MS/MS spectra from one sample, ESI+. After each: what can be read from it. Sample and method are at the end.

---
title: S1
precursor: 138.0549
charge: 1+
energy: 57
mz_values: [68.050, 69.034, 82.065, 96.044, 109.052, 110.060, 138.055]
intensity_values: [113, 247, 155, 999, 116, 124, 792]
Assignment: Ion formula C7H8NO2+; adduct and structure open. May be an in-source fragment. RT = 599 s.
Assigned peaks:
138.055: precursor
110.060: C6H8NO+ loss of CO
109.052: C6H7NO+•
96.044: C5H6NO+ loss of C2H2O
82.065: C5H8N+ loss of C2O2
69.034: C4H5O+ loss of C3H3NO
68.050: C4H6N+ loss of C3H2O2

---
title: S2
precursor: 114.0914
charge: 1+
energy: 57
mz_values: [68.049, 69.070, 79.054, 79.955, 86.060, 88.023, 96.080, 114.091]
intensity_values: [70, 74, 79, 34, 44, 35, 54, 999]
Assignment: Ion formula C6H12NO+; adduct and structure open. RT = 599 s.
Assigned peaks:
114.091: precursor
96.080: C6H10N+ loss of H2O
86.060: C4H8NO+ loss of C2H4
79.054: C6H7+ loss of H2O + NH3
69.070: C5H9+ loss of CH3NO
68.049: C4H6N+ loss of C2H6O

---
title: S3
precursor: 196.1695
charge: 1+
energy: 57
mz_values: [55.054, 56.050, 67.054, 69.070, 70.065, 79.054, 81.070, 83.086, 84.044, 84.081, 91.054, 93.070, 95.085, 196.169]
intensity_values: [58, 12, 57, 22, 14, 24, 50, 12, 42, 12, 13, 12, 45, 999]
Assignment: Ion C12H22NO+, likely [M+H]+ of C12H21NO; structure open. RT = 599 s.
Ranked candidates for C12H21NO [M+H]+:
5-[(E)-oct-1-enyl]pyrrolidin-2-one, CCCCCCC=CC1CCC(=O)N1, p=17%
not listed, p=83%
Assigned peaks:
196.169: precursor
95.085: C7H11+ loss of C5H11NO
93.070: C7H9+ loss of C5H13NO
91.054: C7H7+ loss of C5H15NO
84.081: C5H10N+ loss of C7H12O
84.044: C4H6NO+ loss of C8H16
83.086: C6H11+ loss of C6H11NO
81.070: C6H9+ loss of C6H13NO
79.054: C6H7+ loss of C6H15NO
70.065: C4H8N+ loss of C8H14O
69.070: C5H9+ loss of C7H13NO
67.054: C5H7+ loss of C7H15NO
56.050: C3H6N+ loss of C9H16O
55.054: C4H7+ loss of C8H15NO

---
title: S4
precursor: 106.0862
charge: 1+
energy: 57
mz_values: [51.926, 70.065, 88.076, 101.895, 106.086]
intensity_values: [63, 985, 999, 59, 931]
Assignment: Ion C4H12NO2+, likely [M+H]+ of C4H11NO2; structure open. RT = 600 s.
Ranked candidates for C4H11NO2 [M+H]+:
Diethanolamine, OCCNCCO, p=6%
1-[hydroxy(methyl)amino]propan-2-ol, CC(O)CN(C)O, p=6%
1-aminobutane-1,3-diol, CC(O)CC(N)O, p=4%
1-(methylamino)propane-2,2-diol, CNCC(C)(O)O, p=3%
not listed, p=81%
Assigned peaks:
106.086: precursor
88.076: C4H10NO+ loss of H2O
70.065: C4H8N+ loss of 2 H2O

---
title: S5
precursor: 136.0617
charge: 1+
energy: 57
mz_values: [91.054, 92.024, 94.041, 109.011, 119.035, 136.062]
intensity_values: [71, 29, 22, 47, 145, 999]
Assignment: Ion formula C5H6N5+; adduct and structure open. May be an in-source fragment. RT = 600 s.
Assigned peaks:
136.062: precursor
119.035: C5H3N4+ loss of NH3
94.041: C4H4N3+ loss of CH2N2
92.024: C4H2N3+ loss of CH4N2

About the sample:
Species: Homo sapiens
Instrument: Thermo Q Exactive HF hybrid Orbitrap
Study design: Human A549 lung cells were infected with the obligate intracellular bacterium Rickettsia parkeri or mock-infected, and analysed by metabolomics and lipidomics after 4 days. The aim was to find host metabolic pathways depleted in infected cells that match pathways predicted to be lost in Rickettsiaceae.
Time: 4 days
Treatment: mock infection (DMEM only)
Material: A549 cells
Strain: A549
Sample metadata: genotype: Human
Dataset: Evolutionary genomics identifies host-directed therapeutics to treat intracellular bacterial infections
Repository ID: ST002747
